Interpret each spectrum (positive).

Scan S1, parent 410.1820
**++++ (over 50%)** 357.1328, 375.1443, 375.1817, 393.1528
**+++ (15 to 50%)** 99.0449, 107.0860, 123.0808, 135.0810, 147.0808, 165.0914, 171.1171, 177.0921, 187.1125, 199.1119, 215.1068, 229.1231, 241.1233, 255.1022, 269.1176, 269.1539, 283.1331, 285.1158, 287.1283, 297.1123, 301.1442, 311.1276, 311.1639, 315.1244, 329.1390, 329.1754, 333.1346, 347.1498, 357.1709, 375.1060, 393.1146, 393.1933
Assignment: Ion C20H28NO8+, likely [M+NH4]+ of C20H24O8; structure open. Confidence 0.95. Eluted at 3.6 min.
Fragment ions: 99.0449 C5H7O2+; 107.0860 C8H11+; 123.0808 C8H11O+; 135.0810 C9H11O+; 147.0808 C10H11O+; 165.0914 C10H13O2+; 171.1171 C13H15+; 177.0921 C11H13O2+; 187.1125 C13H15O+; 199.1119 C14H15O+; 215.1068 C14H15O2+; 229.1231 C15H17O2+; 241.1233 C16H17O2+; 269.1176 C17H17O3+; 269.1539 C18H21O2+; 283.1331 C18H19O3+; 287.1283 C17H19O4+; 297.1123 C18H17O4+; 301.1442 C18H21O4+; 311.1276 C19H19O4+; 315.1244 C18H19O5+; 329.1390 C19H21O5+; 333.1346 C18H21O6+; 347.1498 C19H23O6+; 357.1328 C20H21O6+; 375.1443 C20H23O7+

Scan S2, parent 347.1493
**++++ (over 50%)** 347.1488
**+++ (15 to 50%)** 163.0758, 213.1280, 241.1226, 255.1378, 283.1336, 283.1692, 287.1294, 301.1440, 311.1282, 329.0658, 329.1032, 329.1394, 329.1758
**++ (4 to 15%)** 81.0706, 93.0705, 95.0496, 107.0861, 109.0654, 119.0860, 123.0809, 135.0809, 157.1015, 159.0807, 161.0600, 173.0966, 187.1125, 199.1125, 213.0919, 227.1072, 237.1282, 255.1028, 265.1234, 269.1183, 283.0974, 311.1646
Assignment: Ion formula C19H23O6+; adduct and structure open. Confidence 1.00. Possibly an in-source product of S1. Eluted at 3.7 min.
Fragment ions: 81.0706 C6H9+; 93.0705 C7H9+; 95.0496 C6H7O+; 107.0861 C8H11+; 109.0654 C7H9O+; 119.0860 C9H11+; 123.0809 C8H11O+; 135.0809 C9H11O+; 157.1015 C12H13+; 159.0807 C11H11O+; 161.0600 C10H9O2+; 163.0758 C10H11O2+; 173.0966 C12H13O+; 187.1125 C13H15O+; 199.1125 C14H15O+; 213.0919 C14H13O2+; 213.1280 C15H17O+; 227.1072 C15H15O2+; 237.1282 C17H17O+; 241.1226 C16H17O2+; 255.1028 C16H15O3+; 255.1378 C17H19O2+; 265.1234 C18H17O2+; 269.1183 C17H17O3+; 283.0974 C17H15O4+; 283.1336 C18H19O3+; 287.1294 C17H19O4+; 301.1440 C18H21O4+; 311.1282 C19H19O4+; 329.1394 C19H21O5+; 347.1488 precursor

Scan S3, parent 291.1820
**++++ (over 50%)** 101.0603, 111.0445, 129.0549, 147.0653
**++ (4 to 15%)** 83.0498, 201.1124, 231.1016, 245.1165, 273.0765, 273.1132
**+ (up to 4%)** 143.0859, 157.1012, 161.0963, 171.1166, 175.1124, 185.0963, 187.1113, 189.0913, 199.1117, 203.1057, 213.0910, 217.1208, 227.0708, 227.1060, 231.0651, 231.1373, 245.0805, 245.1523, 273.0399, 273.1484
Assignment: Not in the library, but it fragments like dibutyladipate (CCCCOC(=O)CCCCC(=O)OCCCC) offset by +31.9898 = +O2. So [M+H]+ of C14H26O6. Reads as two more oxygens. Treat the relationship as a lead only. Eluted at 3.7 min.
Fragment ions: 83.0498 C5H7O+; 101.0603 C5H9O2+; 111.0445 C6H7O2+; 129.0549 C6H9O3+; 147.0653 C6H11O4+

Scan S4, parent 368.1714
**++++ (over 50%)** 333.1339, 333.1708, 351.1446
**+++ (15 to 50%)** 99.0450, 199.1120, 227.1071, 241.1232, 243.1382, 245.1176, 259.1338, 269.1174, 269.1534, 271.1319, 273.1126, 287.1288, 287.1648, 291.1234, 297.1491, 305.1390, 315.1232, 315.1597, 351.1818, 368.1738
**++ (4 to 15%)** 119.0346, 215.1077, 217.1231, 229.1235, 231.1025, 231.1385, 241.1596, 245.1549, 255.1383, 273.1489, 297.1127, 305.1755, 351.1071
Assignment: Ion C18H26NO7+, likely [M+NH4]+ of C18H22O7; structure open. Confidence 0.95. Eluted at 3.7 min.
Fragment ions: 99.0450 C5H7O2+; 119.0346 C4H7O4+; 199.1120 C14H15O+; 215.1077 C14H15O2+; 217.1231 C14H17O2+; 227.1071 C15H15O2+; 229.1235 C15H17O2+; 231.1025 C14H15O3+; 231.1385 C15H19O2+; 241.1232 C16H17O2+; 241.1596 C17H21O+; 243.1382 C16H19O2+; 245.1176 C15H17O3+; 245.1549 C16H21O2+; 255.1383 C17H19O2+; 259.1338 C16H19O3+; 269.1174 C17H17O3+; 273.1126 C16H17O4+; 273.1489 C17H21O3+; 287.1288 C17H19O4+; 291.1234 C16H19O5+; 297.1127 C18H17O4+; 305.1390 C17H21O5+; 315.1232 C18H19O5+; 333.1339 C18H21O6+; 351.1446 C18H23O7+; 368.1738 precursor

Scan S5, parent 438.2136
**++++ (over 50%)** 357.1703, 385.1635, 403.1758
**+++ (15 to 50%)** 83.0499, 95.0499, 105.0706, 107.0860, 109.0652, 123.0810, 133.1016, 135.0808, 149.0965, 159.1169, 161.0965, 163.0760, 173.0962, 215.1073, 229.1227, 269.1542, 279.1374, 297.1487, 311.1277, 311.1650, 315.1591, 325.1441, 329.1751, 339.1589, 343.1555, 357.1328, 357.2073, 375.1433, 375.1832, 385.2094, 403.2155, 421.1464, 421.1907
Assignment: Ion formula C22H32NO8+; adduct and structure open. Confidence 0.99. Eluted at 3.9 min.
Fragment ions: 83.0499 C5H7O+; 95.0499 C6H7O+; 105.0706 C8H9+; 107.0860 C8H11+; 109.0652 C7H9O+; 123.0810 C8H11O+; 133.1016 C10H13+; 135.0808 C9H11O+; 149.0965 C10H13O+; 159.1169 C12H15+; 161.0965 C11H13O+; 163.0760 C10H11O2+; 173.0962 C12H13O+; 215.1073 C14H15O2+; 229.1227 C15H17O2+; 269.1542 C18H21O2+; 279.1374 C19H19O2+; 297.1487 C19H21O3+; 311.1277 C19H19O4+; 311.1650 C20H23O3+; 315.1591 C19H23O4+; 325.1441 C20H21O4+; 329.1751 C20H25O4+; 339.1589 C21H23O4+; 343.1555 C20H23O5+; 357.1328 C20H21O6+; 357.1703 C21H25O5+; 375.1433 C20H23O7+; 375.1832 C21H27O6+; 385.2094 C19H31NO7+•; 403.1758 C22H27O7+

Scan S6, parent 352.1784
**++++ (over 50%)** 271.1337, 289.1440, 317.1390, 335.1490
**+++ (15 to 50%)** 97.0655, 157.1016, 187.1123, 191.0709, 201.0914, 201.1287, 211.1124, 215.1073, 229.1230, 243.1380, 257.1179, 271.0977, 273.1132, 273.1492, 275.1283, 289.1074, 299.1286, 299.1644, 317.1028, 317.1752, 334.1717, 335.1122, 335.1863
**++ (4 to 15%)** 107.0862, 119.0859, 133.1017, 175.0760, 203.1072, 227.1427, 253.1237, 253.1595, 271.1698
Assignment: Ion C18H26NO6+, likely [M+NH4]+ of C18H22O6; structure open. Confidence 0.94. Eluted at 3.9 min.
Fragment ions: 97.0655 C6H9O+; 107.0862 C8H11+; 119.0859 C9H11+; 133.1017 C10H13+; 157.1016 C12H13+; 175.0760 C11H11O2+; 187.1123 C13H15O+; 191.0709 C11H11O3+; 201.0914 C13H13O2+; 201.1287 C14H17O+; 203.1072 C13H15O2+; 211.1124 C15H15O+; 215.1073 C14H15O2+; 227.1427 C16H19O+; 229.1230 C15H17O2+; 243.1380 C16H19O2+; 253.1237 C17H17O2+; 257.1179 C16H17O3+; 271.0977 C16H15O4+; 271.1337 C17H19O3+; 273.1132 C16H17O4+; 273.1492 C17H21O3+; 275.1283 C16H19O4+; 289.1074 C16H17O5+; 289.1440 C17H21O4+; 299.1286 C18H19O4+; 317.1390 C18H21O5+; 335.1490 C18H23O6+

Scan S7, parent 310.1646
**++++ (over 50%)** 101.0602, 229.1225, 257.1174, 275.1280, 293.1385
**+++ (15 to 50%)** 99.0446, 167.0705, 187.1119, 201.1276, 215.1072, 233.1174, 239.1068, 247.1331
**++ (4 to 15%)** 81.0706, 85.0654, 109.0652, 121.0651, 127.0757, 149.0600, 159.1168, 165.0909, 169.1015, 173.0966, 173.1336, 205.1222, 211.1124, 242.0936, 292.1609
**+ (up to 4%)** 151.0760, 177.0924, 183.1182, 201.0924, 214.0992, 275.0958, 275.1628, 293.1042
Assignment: Ion C16H24NO5+, likely [M+NH4]+ of C16H20O5; structure open. Confidence 0.98. Eluted at 4.0 min.
Fragment ions: 81.0706 C6H9+; 85.0654 C5H9O+; 99.0446 C5H7O2+; 101.0602 C5H9O2+; 109.0652 C7H9O+; 121.0651 C8H9O+; 127.0757 C7H11O2+; 149.0600 C9H9O2+; 159.1168 C12H15+; 165.0909 C10H13O2+; 167.0705 C9H11O3+; 169.1015 C13H13+; 173.0966 C12H13O+; 173.1336 C13H17+; 187.1119 C13H15O+; 201.1276 C14H17O+; 205.1222 C13H17O2+; 211.1124 C15H15O+; 215.1072 C14H15O2+; 229.1225 C15H17O2+; 233.1174 C14H17O3+; 239.1068 C16H15O2+; 242.0936 C15H14O3+•; 247.1331 C15H19O3+; 257.1174 C16H17O3+; 275.1280 C16H19O4+; 293.1385 C16H21O5+

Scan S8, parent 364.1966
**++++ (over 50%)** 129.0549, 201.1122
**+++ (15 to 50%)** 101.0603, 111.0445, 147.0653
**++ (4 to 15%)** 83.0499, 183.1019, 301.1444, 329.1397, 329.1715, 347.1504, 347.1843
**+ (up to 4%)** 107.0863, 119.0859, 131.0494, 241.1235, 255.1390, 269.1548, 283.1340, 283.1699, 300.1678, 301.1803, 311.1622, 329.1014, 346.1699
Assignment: Ion C16H30NO8+, likely [M+NH4]+ of C16H26O8; structure open. Class: Carboxylic acids and derivatives. Confidence 0.98. Eluted at 4.1 min.
Fragment ions: 83.0499 C5H7O+; 101.0603 C5H9O2+; 111.0445 C6H7O2+; 129.0549 C6H9O3+; 147.0653 C6H11O4+; 183.1019 C10H15O3+; 201.1122 C10H17O4+
Structure candidates for C16H26O8 [M+NH4]+, most likely first: 6-[4-(5-carboxypentanoyloxy)butoxy]-6-oxohexanoic acid, O=C(O)CCCCC(=O)OCCCCOC(=O)CCCCC(=O)O 0.37; 6-[3-(5-carboxypentanoyloxy)butoxy]-6-oxohexanoic acid, CC(CCOC(=O)CCCCC(=O)O)OC(=O)CCCCC(=O)O 0.10; not listed 0.53

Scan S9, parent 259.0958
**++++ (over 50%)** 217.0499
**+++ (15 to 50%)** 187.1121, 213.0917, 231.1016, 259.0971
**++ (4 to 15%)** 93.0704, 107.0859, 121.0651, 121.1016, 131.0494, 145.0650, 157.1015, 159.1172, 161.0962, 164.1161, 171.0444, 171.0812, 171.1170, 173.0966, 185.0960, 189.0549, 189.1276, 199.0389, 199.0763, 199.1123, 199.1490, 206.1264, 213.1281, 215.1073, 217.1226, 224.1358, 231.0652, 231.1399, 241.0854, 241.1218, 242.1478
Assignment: Ion formula C15H15O4+; adduct and structure open. Confidence 1.00. Eluted at 4.2 min.
Fragment ions: 93.0704 C7H9+; 107.0859 C8H11+; 121.0651 C8H9O+; 131.0494 C9H7O+; 145.0650 C10H9O+; 157.1015 C12H13+; 159.1172 C12H15+; 161.0962 C11H13O+; 171.0444 C11H7O2+; 171.0812 C12H11O+; 171.1170 C13H15+; 173.0966 C12H13O+; 185.0960 C13H13O+; 187.1121 C13H15O+; 189.0549 C11H9O3+; 199.0389 C12H7O3+; 199.0763 C13H11O2+; 213.0917 C14H13O2+; 215.1073 C14H15O2+; 217.0499 C12H9O4+; 231.0652 C13H11O4+; 231.1016 C14H15O3+; 259.0971 precursor

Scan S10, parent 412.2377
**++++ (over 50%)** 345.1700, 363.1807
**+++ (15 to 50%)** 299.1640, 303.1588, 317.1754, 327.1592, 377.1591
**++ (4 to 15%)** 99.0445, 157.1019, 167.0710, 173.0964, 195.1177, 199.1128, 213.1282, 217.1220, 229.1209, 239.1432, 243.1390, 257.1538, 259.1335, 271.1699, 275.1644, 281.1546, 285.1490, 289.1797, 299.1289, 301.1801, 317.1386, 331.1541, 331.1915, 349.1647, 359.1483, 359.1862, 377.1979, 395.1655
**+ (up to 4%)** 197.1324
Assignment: Unassigned. Eluted at 4.2 min.

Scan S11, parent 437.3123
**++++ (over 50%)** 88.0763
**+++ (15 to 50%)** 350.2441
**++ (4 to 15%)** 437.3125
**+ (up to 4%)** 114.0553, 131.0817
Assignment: Ion C23H41N4O4+, likely [M+H]+ of C23H40N4O4; structure open. Class: Oxazinanes. Confidence 0.98. Eluted at 4.3 min.
Fragment ions: 88.0763 C4H10NO+; 350.2441 C19H32N3O3+; 437.3125 precursor
Structure candidates for C23H40N4O4 [M+H]+, most likely first: O=C(NC1CCC(CC2CCC(NC(=O)N3CCOCC3)CC2)CC1)N1CCOCC1 (in silico) 0.22; not listed 0.78

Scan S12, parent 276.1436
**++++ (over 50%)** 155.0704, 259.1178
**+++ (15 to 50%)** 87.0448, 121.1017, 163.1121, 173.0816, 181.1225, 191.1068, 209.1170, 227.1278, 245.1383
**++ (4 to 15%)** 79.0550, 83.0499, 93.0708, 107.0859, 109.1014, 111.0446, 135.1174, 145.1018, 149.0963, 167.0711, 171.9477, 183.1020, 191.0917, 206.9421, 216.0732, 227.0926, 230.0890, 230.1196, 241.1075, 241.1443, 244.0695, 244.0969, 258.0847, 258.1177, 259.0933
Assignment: Ion formula C12H22NO6+; adduct and structure open. Confidence 0.98. Eluted at 4.3 min.
Fragment ions: 79.0550 C6H7+; 83.0499 C5H7O+; 87.0448 C4H7O2+; 93.0708 C7H9+; 107.0859 C8H11+; 109.1014 C8H13+; 111.0446 C6H7O2+; 121.1017 C9H13+; 135.1174 C10H15+; 145.1018 C11H13+; 149.0963 C10H13O+; 155.0704 C8H11O3+; 163.1121 C11H15O+; 167.0711 C9H11O3+; 173.0816 C8H13O4+; 181.1225 C11H17O2+; 183.1020 C10H15O3+; 191.0917 C8H15O5+; 227.0926 C11H15O5+; 241.1075 C12H17O5+; 259.1178 C12H19O6+

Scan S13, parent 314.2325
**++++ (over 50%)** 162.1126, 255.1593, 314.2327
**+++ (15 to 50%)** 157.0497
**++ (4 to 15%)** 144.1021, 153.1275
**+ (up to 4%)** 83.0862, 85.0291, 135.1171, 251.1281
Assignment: Ion formula C17H32NO4+; adduct and structure open. Class: Fatty Acyls. Confidence 1.00. Eluted at 4.4 min.
Fragment ions: 144.1021 C7H14NO2+; 153.1275 C10H17O+; 157.0497 C7H9O4+; 162.1126 C7H16NO3+; 255.1593 C14H23O4+; 314.2327 precursor

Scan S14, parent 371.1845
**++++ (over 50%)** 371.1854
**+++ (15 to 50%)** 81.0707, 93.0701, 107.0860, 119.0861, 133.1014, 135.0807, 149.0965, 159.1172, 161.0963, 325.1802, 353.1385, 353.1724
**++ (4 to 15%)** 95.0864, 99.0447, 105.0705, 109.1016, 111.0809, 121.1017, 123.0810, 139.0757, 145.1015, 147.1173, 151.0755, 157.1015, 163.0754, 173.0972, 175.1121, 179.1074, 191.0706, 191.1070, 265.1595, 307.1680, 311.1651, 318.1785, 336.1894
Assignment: Best ion formula, uncertain: C22H27O5+. Confidence 0.60. Eluted at 4.4 min.
Fragment ions: 81.0707 C6H9+; 93.0701 C7H9+; 95.0864 C7H11+; 99.0447 C5H7O2+; 105.0705 C8H9+; 107.0860 C8H11+; 109.1016 C8H13+; 111.0809 C7H11O+; 119.0861 C9H11+; 121.1017 C9H13+; 123.0810 C8H11O+; 133.1014 C10H13+; 135.0807 C9H11O+; 139.0757 C8H11O2+; 145.1015 C11H13+; 147.1173 C11H15+; 149.0965 C10H13O+; 151.0755 C9H11O2+; 157.1015 C12H13+; 159.1172 C12H15+; 161.0963 C11H13O+; 163.0754 C10H11O2+; 173.0972 C12H13O+; 175.1121 C12H15O+; 179.1074 C11H15O2+; 191.0706 C11H11O3+; 191.1070 C12H15O2+; 265.1595 C19H21O+; 311.1651 C20H23O3+; 325.1802 C21H25O3+; 371.1854 precursor

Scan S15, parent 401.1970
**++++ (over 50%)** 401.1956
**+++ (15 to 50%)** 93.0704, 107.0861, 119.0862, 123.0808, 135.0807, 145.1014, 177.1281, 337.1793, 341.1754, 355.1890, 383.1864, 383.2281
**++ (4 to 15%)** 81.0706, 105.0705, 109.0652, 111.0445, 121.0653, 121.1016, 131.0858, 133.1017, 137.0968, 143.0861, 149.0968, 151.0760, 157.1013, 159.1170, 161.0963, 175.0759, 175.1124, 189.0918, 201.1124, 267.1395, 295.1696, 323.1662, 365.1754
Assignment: Ion formula C23H29O6+; adduct and structure open. Confidence 0.94. Eluted at 4.4 min.
Fragment ions: 81.0706 C6H9+; 93.0704 C7H9+; 105.0705 C8H9+; 107.0861 C8H11+; 109.0652 C7H9O+; 111.0445 C6H7O2+; 119.0862 C9H11+; 121.0653 C8H9O+; 121.1016 C9H13+; 123.0808 C8H11O+; 131.0858 C10H11+; 133.1017 C10H13+; 135.0807 C9H11O+; 137.0968 C9H13O+; 143.0861 C11H11+; 145.1014 C11H13+; 149.0968 C10H13O+; 151.0760 C9H11O2+; 157.1013 C12H13+; 159.1170 C12H15+; 161.0963 C11H13O+; 175.0759 C11H11O2+; 175.1124 C12H15O+; 177.1281 C12H17O+; 189.0918 C12H13O2+; 201.1124 C10H17O4+; 267.1395 C18H19O2+; 295.1696 C20H23O2+; 323.1662 C21H23O3+; 337.1793 C22H25O3+; 341.1754 C21H25O4+; 365.1754 C23H25O4+; 383.1864 C23H27O5+; 401.1956 precursor

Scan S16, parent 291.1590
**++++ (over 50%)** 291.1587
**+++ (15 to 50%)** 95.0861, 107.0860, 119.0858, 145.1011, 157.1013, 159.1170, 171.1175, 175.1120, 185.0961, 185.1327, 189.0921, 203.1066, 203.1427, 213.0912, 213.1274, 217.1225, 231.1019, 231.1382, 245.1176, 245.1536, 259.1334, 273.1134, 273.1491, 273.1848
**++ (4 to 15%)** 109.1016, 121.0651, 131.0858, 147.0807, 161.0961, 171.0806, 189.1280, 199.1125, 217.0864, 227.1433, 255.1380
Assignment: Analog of parthenolide (C=C1C(=O)OC2C1CCC(C)=CCCC1(C)OC21); mass difference +42.0106, +C2H2O. So [M+H]+ of C17H22O4. The scaffold is a hypothesis. Eluted at 4.5 min.
Fragment ions: 95.0861 C7H11+; 107.0860 C8H11+; 109.1016 C8H13+; 119.0858 C9H11+; 121.0651 C8H9O+; 131.0858 C10H11+; 145.1011 C11H13+; 147.0807 C10H11O+; 157.1013 C12H13+; 159.1170 C12H15+; 161.0961 C11H13O+; 171.0806 C12H11O+; 171.1175 C13H15+; 175.1120 C12H15O+; 185.0961 C13H13O+; 185.1327 C14H17+; 189.0921 C12H13O2+; 189.1280 C13H17O+; 199.1125 C14H15O+; 203.1066 C13H15O2+; 203.1427 C14H19O+; 213.0912 C14H13O2+; 213.1274 C15H17O+; 217.0864 C13H13O3+; 217.1225 C14H17O2+; 227.1433 C16H19O+; 231.1019 C14H15O3+; 231.1382 C15H19O2+; 245.1176 C15H17O3+; 245.1536 C16H21O2+; 255.1380 C17H19O2+; 273.1491 C17H21O3+; 291.1587 precursor

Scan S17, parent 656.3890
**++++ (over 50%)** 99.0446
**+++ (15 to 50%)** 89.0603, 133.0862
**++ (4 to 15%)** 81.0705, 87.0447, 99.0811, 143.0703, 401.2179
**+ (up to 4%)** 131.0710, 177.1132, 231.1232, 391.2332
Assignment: Ion C30H58NO14+, likely [M+NH4]+ of C30H54O14; structure open. Class: Carboxylic acids and derivatives. Confidence 0.99. Eluted at 4.7 min.
Fragment ions: 81.0705 C6H9+; 87.0447 C4H7O2+; 89.0603 C4H9O2+; 99.0446 C5H7O2+; 99.0811 C6H11O+; 133.0862 C6H13O3+; 143.0703 C7H11O3+

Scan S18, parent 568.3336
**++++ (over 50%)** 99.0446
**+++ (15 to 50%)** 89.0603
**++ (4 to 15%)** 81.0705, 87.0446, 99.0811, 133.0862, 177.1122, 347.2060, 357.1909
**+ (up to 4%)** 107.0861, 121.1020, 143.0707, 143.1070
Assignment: Ion C26H50NO12+, likely [M+NH4]+ of C26H46O12; structure open. Confidence 0.97. Eluted at 4.7 min.
Fragment ions: 81.0705 C6H9+; 87.0446 C4H7O2+; 89.0603 C4H9O2+; 99.0446 C5H7O2+; 99.0811 C6H11O+; 133.0862 C6H13O3+; 177.1122 C8H17O4+; 347.2060 C17H31O7+

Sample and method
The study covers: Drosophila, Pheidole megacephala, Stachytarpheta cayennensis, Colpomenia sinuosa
Mass spectrometer: Q Exactive
This injection: method: C18 reverse phase, positive mode, Q Exactive; extract: methanol (100%); latitude and longitude as deposited: 21.62 N, 158.02 W; material: seawater dissolved organic matter
Project: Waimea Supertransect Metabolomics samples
